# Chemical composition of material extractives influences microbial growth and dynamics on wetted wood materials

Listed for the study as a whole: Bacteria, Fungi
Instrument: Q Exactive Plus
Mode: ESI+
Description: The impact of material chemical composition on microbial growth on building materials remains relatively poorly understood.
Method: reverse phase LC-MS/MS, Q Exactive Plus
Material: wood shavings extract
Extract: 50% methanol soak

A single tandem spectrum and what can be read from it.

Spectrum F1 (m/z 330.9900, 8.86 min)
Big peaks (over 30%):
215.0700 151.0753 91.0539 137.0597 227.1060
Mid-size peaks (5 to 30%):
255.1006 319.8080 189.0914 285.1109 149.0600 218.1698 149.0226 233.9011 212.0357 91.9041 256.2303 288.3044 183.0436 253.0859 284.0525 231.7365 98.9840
Unassigned.
